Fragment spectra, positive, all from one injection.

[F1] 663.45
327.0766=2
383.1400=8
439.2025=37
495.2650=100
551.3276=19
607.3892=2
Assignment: C42H63O4P, seen as [M+H]+. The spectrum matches Tris(2,4-di-tert-butylphenyl)phosphate, CC(C)(C)c1ccc(OP(=O)(Oc2ccc(C(C)(C)C)cc2C(C)(C)C)Oc2ccc(C(C)(C)C)cc2C(C)(C)C)c(C(C)(C)C)c1 (MSI level 2). A positional isomer or stereoisomer could give the same spectrum. Belongs to Organic acids and derivatives / Organic phosphoric acids and derivatives. RT = 8.8 min.
Fragment ions: 383.1400 = C22H24O4P+; 439.2025 = C26H32O4P+; 495.2650 = C30H40O4P+; 551.3276 = C34H48O4P+; 607.3892 = C38H56O4P+

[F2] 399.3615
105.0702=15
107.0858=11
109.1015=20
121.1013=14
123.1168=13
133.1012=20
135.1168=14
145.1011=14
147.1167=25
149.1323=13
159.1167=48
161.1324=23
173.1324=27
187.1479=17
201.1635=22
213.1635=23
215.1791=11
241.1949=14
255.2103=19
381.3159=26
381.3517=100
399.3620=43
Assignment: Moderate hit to Brassicasterol, CC(C)C(C)C=CC(C)C1CCC2C3CC=C4CC(O)CCC4(C)C3CCC12C; C28H46O as [M+H]+. The formula is firmer than the structure. Belongs to Lipids and lipid-like molecules > Steroids and steroid derivatives. RT = 6.8 min.
Fragment ions: 107.0858 = C8H11+; 133.1012 = C10H13+; 135.1168 = C10H15+; 145.1011 = C11H13+; 147.1167 = C11H15+; 149.1323 = C11H17+; 159.1167 = C12H15+; 161.1324 = C12H17+; 173.1324 = C13H17+; 187.1479 = C14H19+; 201.1635 = C15H21+; 213.1635 = C16H21+; 255.2103 = C19H27+; 381.3517 = C28H45+; 399.3620 = precursor

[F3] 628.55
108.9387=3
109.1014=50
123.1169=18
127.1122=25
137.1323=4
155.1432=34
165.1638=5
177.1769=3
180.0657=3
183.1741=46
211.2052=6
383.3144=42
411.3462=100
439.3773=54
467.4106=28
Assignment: Lipid: TG 34:0 (C37H70O6, [M+NH4]+). RT = 9.5 min.
Fragment ions: 109.1014 = C8H13+; 123.1169 = C9H15+; 127.1122 = C8H15O+; 137.1323 = C10H17+; 155.1432 = C10H19O+; 165.1638 = C12H21+; 183.1741 = C12H23O+; 211.2052 = C14H27O+; 383.3144 = C23H43O4+; 411.3462 = C25H47O4+; 439.3773 = C27H51O4+; 467.4106 = C29H55O4+

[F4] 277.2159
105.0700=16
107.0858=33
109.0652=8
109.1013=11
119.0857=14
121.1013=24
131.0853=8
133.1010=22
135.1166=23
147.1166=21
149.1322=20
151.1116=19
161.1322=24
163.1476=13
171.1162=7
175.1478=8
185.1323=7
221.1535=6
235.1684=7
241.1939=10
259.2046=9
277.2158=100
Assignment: C18H28O2, [M+H]+: FA 18:4 or an isomer (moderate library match). RT = 6.6 min.
Fragment ions: 105.0700 = C8H9+; 107.0858 = C8H11+; 109.1013 = C8H13+; 119.0857 = C9H11+; 133.1010 = C10H13+; 135.1166 = C10H15+; 147.1166 = C11H15+; 149.1322 = C11H17+; 151.1116 = C10H15O+; 161.1322 = C12H17+; 163.1476 = C12H19+; 175.1478 = C13H19+; 221.1535 = C14H21O2+; 235.1684 = C15H23O2+; 259.2046 = C18H27O+; 277.2158 = precursor

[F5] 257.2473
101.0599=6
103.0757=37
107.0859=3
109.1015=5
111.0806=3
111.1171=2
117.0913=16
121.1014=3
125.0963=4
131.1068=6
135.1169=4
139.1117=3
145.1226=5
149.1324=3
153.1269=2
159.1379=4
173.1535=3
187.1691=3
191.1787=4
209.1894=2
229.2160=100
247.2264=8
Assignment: C16H32O2, [M+H]+: Ethyl myristate or an isomer (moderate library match). CCCCCCCCCCCCCC(=O)OCC Lipid shorthand: FA 14:0 ethyl ester. Chain, branch and double-bond positions are not determined. RT = 7.5 min.
Fragment ions: 101.0599 = C5H9O2+; 103.0757 = C5H11O2+; 117.0913 = C6H13O2+; 131.1068 = C7H15O2+; 139.1117 = C9H15O+; 159.1379 = C9H19O2+; 191.1787 = C14H23+; 209.1894 = C14H25O+; 229.2160 = C14H29O2+

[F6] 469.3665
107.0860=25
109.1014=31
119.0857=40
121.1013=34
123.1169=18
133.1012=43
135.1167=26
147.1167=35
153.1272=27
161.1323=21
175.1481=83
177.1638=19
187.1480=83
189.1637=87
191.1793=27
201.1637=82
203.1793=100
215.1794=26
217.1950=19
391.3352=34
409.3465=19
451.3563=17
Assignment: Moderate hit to methyl betulonate, C=C(C)C1CCC2(C(=O)OC)CCC3(C)C(CCC4C5(C)CCC(=O)C(C)(C)C5CCC43C)C12; C31H48O3 as [M+H]+. The formula is firmer than the structure. Belongs to Lipids and lipid-like molecules / Prenol lipids. RT = 7.3 min.
Fragment ions: 107.0860 = C8H11+; 109.1014 = C8H13+; 119.0857 = C9H11+; 123.1169 = C9H15+; 133.1012 = C10H13+; 135.1167 = C10H15+; 147.1167 = C11H15+; 161.1323 = C12H17+; 175.1481 = C13H19+; 177.1638 = C13H21+; 187.1480 = C14H19+; 189.1637 = C14H21+; 191.1793 = C14H23+; 201.1637 = C15H21+; 203.1793 = C15H23+; 215.1794 = C16H23+; 391.3352 = C29H43+; 409.3465 = C29H45O+; 451.3563 = C31H47O2+

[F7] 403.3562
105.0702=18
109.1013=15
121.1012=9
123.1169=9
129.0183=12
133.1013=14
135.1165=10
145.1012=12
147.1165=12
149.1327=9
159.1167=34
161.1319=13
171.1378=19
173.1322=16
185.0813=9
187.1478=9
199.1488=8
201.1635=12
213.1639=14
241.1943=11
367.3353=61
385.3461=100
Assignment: [M+H-H2O]+ of C27H48O3. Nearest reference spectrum Trihydroxycoprostane, CC(C)CCCC(C)C1CCC2C3C(O)CC4CC(O)CCC4(C)C3CC(O)C12C; the fit is partial, so an isomer is as likely. Compound class: Steroids and steroid derivatives. RT = 6.7 min.
Fragment ions: 105.0702 = C8H9+; 109.1013 = C8H13+; 123.1169 = C9H15+; 133.1013 = C10H13+; 135.1165 = C10H15+; 145.1012 = C11H13+; 147.1165 = C11H15+; 149.1327 = C11H17+; 159.1167 = C12H15+; 161.1319 = C12H17+; 173.1322 = C13H17+; 187.1478 = C14H19+; 199.1488 = C15H19+; 201.1635 = C15H21+; 213.1639 = C16H21+; 367.3353 = C27H43+; 385.3461 = C27H45O+

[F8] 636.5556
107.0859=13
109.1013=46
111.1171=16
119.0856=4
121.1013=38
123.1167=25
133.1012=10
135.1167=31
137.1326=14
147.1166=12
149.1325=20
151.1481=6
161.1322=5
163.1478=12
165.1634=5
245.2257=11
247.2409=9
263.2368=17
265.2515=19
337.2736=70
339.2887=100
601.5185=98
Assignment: [M+NH4]+ of DG 18:1_18:2, C39H70O5 (rule-based lipid annotation). RT = 9.0 min.
Fragment ions: 107.0859 = C8H11+; 109.1013 = C8H13+; 111.1171 = C8H15+; 119.0856 = C9H11+; 123.1167 = C9H15+; 133.1012 = C10H13+; 135.1167 = C10H15+; 137.1326 = C10H17+; 147.1166 = C11H15+; 149.1325 = C11H17+; 151.1481 = C11H19+; 161.1322 = C12H17+; 163.1478 = C12H19+; 165.1634 = C12H21+; 245.2257 = C18H29+; 247.2409 = C18H31+; 263.2368 = C18H31O+; 265.2515 = C18H33O+; 337.2736 = C21H37O3+; 339.2887 = C21H39O3+; 601.5185 = C39H69O4+

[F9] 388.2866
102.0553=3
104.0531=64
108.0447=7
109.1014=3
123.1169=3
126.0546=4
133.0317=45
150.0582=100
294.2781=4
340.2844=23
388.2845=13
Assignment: Level 2: Met-C16:0 | C21H41NO3S | [M+H]+ | C(CCCCCCCCCC)CCCCC(=O)NC(CCSC)C(=O)O Chain isomers are possible. RT = 6.6 min.
Fragment ions: 102.0553 = C4H8NO2+; 104.0531 = C4H10NS+; 109.1014 = C8H13+; 123.1169 = C9H15+; 133.0317 = C5H9O2S+; 150.0582 = C5H12NO2S+; 294.2781 = C19H36NO+; 340.2844 = C20H38NO3+; 388.2845 = precursor

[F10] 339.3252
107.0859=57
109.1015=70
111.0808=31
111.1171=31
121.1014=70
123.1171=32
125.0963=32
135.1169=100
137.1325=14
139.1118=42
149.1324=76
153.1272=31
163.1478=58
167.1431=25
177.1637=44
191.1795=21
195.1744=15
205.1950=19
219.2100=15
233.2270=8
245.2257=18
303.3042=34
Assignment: Level 3: C22H42O2 | [M+H]+ | FA 22:1 or isomer. RT = 6.9 min.
Fragment ions: 107.0859 = C8H11+; 109.1015 = C8H13+; 111.1171 = C8H15+; 123.1171 = C9H15+; 135.1169 = C10H15+; 137.1325 = C10H17+; 149.1324 = C11H17+; 163.1478 = C12H19+; 177.1637 = C13H21+

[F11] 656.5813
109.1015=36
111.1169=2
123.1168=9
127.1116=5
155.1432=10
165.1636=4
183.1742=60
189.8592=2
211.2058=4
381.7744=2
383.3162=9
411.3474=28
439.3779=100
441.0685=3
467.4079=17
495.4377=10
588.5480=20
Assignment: Level 3: TG 36:0 | C39H74O6 | [M+NH4]+. RT = 10.1 min.
Fragment ions: 109.1015 = C8H13+; 123.1168 = C9H15+; 127.1116 = C8H15O+; 155.1432 = C10H19O+; 183.1742 = C12H23O+; 383.3162 = C23H43O4+; 411.3474 = C25H47O4+; 439.3779 = C27H51O4+; 467.4079 = C29H55O4+

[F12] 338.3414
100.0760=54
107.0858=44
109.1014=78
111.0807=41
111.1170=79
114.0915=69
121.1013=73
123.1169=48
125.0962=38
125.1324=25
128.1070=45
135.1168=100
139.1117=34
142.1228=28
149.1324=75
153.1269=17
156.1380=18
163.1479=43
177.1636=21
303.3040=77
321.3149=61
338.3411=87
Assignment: [M+H]+ of FA 22:1 amide, C22H43NO; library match, given at the level the spectrum supports. Double-bond position and branching are not determined. Belongs to fatty acid amide. RT = 7.6 min.
Fragment ions: 100.0760 = C5H10NO+; 107.0858 = C8H11+; 109.1014 = C8H13+; 111.1170 = C8H15+; 114.0915 = C6H12NO+; 123.1169 = C9H15+; 125.0962 = C8H13O+; 128.1070 = C7H14NO+; 135.1168 = C10H15+; 139.1117 = C9H15O+; 142.1228 = C8H16NO+; 149.1324 = C11H17+; 153.1269 = C10H17O+; 156.1380 = C9H18NO+; 163.1479 = C12H19+; 177.1636 = C13H21+; 303.3040 = C22H39+; 321.3149 = C22H41O+; 338.3411 = precursor

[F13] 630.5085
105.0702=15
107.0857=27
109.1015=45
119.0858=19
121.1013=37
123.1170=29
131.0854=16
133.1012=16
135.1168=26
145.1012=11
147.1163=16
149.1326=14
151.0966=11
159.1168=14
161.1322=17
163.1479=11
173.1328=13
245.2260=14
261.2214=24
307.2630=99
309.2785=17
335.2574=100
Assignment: [M+NH4]+ of DG 18:3_18:3, C39H64O5 (rule-based lipid annotation). RT = 8.5 min.
Fragment ions: 105.0702 = C8H9+; 107.0857 = C8H11+; 109.1015 = C8H13+; 119.0858 = C9H11+; 123.1170 = C9H15+; 131.0854 = C10H11+; 133.1012 = C10H13+; 135.1168 = C10H15+; 145.1012 = C11H13+; 147.1163 = C11H15+; 149.1326 = C11H17+; 151.0966 = C6H15O4+; 159.1168 = C12H15+; 161.1322 = C12H17+; 163.1479 = C12H19+; 173.1328 = C13H17+; 245.2260 = C18H29+; 261.2214 = C18H29O+; 307.2630 = C20H35O2+; 309.2785 = C20H37O2+; 335.2574 = C21H35O3+

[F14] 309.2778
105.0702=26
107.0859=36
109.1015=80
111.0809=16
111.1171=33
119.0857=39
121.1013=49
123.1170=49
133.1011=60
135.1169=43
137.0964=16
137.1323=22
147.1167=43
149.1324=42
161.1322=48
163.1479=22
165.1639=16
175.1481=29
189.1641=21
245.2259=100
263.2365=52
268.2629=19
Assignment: [M+H]+ of C20H36O2. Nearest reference: FA 18:2 ethyl ester; the fit is partial. RT = 6.5 min.
Fragment ions: 105.0702 = C8H9+; 107.0859 = C8H11+; 109.1015 = C8H13+; 111.0809 = C7H11O+; 111.1171 = C8H15+; 119.0857 = C9H11+; 123.1170 = C9H15+; 133.1011 = C10H13+; 135.1169 = C10H15+; 137.0964 = C9H13O+; 137.1323 = C10H17+; 147.1167 = C11H15+; 149.1324 = C11H17+; 161.1322 = C12H17+; 163.1479 = C12H19+; 165.1639 = C12H21+; 245.2259 = C18H29+; 263.2365 = C18H31O+

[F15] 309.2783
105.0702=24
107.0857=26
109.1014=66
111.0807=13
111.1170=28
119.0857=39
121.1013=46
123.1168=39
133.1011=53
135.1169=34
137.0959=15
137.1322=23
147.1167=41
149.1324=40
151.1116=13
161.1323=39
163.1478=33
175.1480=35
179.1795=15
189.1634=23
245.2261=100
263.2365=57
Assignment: [M+H]+ of C20H36O2. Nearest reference: FA 18:2 ethyl ester; the fit is partial. Double-bond position and branching are not determined. RT = 7.2 min.
Fragment ions: 105.0702 = C8H9+; 107.0857 = C8H11+; 109.1014 = C8H13+; 111.0807 = C7H11O+; 111.1170 = C8H15+; 119.0857 = C9H11+; 123.1168 = C9H15+; 133.1011 = C10H13+; 135.1169 = C10H15+; 137.0959 = C9H13O+; 137.1322 = C10H17+; 147.1167 = C11H15+; 149.1324 = C11H17+; 161.1323 = C12H17+; 163.1478 = C12H19+; 179.1795 = C13H23+; 245.2261 = C18H29+; 263.2365 = C18H31O+

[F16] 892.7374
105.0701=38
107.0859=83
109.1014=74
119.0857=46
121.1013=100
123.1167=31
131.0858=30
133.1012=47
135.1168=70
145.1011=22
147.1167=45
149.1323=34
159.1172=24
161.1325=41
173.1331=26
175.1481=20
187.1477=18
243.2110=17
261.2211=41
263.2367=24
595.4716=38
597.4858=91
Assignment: Level 3: TG 54:8 | C57H94O6 | [M+NH4]+. RT = 11.4 min.
Fragment ions: 105.0701 = C8H9+; 107.0859 = C8H11+; 109.1014 = C8H13+; 119.0857 = C9H11+; 123.1167 = C9H15+; 131.0858 = C10H11+; 133.1012 = C10H13+; 135.1168 = C10H15+; 145.1011 = C11H13+; 147.1167 = C11H15+; 149.1323 = C11H17+; 159.1172 = C12H15+; 161.1325 = C12H17+; 173.1331 = C13H17+; 175.1481 = C13H19+; 187.1477 = C14H19+; 243.2110 = C18H27+; 261.2211 = C18H29O+; 263.2367 = C18H31O+; 595.4716 = C39H63O4+; 597.4858 = C39H65O4+

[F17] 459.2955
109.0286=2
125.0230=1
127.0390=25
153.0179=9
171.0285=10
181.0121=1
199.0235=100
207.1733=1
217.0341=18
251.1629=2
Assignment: Unknown. RT = 6.7 min

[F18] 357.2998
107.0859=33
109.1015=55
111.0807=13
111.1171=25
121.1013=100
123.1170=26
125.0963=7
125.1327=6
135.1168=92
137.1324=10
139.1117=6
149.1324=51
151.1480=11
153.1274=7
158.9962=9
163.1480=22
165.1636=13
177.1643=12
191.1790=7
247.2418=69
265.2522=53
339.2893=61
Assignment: Level 3: C21H40O4 | [M+H]+ | MG 18:1 or isomer. Belongs to monoacylglycerol. RT = 6.6 min.
Fragment ions: 107.0859 = C8H11+; 109.1015 = C8H13+; 111.0807 = C7H11O+; 111.1171 = C8H15+; 123.1170 = C9H15+; 125.0963 = C8H13O+; 125.1327 = C9H17+; 135.1168 = C10H15+; 137.1324 = C10H17+; 139.1117 = C9H15O+; 149.1324 = C11H17+; 151.1480 = C11H19+; 153.1274 = C10H17O+; 163.1480 = C12H19+; 165.1636 = C12H21+; 177.1643 = C13H21+; 191.1790 = C14H23+; 247.2418 = C18H31+; 265.2522 = C18H33O+; 339.2893 = C21H39O3+

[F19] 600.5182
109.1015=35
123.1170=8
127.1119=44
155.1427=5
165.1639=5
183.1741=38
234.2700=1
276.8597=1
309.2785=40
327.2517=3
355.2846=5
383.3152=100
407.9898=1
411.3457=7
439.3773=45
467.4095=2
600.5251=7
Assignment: triacylglycerol; TG 32:0; C35H66O6; [M+NH4]+. RT = 9.1 min.
Fragment ions: 109.1015 = C8H13+; 123.1170 = C9H15+; 127.1119 = C8H15O+; 155.1427 = C10H19O+; 165.1639 = C12H21+; 183.1741 = C12H23O+; 309.2785 = C20H37O2+; 355.2846 = C21H39O4+; 383.3152 = C23H43O4+; 411.3457 = C25H47O4+; 439.3773 = C27H51O4+; 600.5251 = precursor

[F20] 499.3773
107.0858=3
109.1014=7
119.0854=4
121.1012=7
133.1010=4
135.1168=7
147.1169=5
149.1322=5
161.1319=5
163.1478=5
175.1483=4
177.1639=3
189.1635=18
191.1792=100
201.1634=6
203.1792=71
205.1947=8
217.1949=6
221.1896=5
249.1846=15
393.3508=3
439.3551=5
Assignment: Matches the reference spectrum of Ursolic acid 3-acetate. Formula C32H50O4, ion [M+H]+, structure CC(=O)OC1CCC2(C)C(CCC3(C)C2CC=C2C4C(C)C(C)CCC4(C(=O)O)CCC23C)C1(C)C. The spectrum does not separate it from Oleanolic acid 3-acetate (CC(=O)OC1CCC2(C)C(CCC3(C)C2CC=C2C4CC(C)(C)CCC4(C(=O)O)CCC23C)C1(C)C). (Prenol lipids). RT = 7.2 min.
Fragment ions: 107.0858 = C8H11+; 109.1014 = C8H13+; 119.0854 = C9H11+; 133.1010 = C10H13+; 135.1168 = C10H15+; 147.1169 = C11H15+; 149.1322 = C11H17+; 161.1319 = C12H17+; 163.1478 = C12H19+; 175.1483 = C13H19+; 177.1639 = C13H21+; 189.1635 = C14H21+; 191.1792 = C14H23+; 201.1634 = C15H21+; 203.1792 = C15H23+; 205.1947 = C15H25+; 217.1949 = C16H25+; 249.1846 = C16H25O2+; 393.3508 = C29H45+; 439.3551 = C30H47O2+

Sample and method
Organisms in the study include: Homo sapiens, Felis catus
Instrument: qExactive
Study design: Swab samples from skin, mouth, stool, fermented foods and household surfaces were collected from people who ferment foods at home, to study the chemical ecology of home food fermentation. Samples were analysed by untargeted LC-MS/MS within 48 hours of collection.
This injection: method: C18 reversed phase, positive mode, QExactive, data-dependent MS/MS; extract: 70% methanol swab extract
Project: Fermentation Festival Samples GNPS
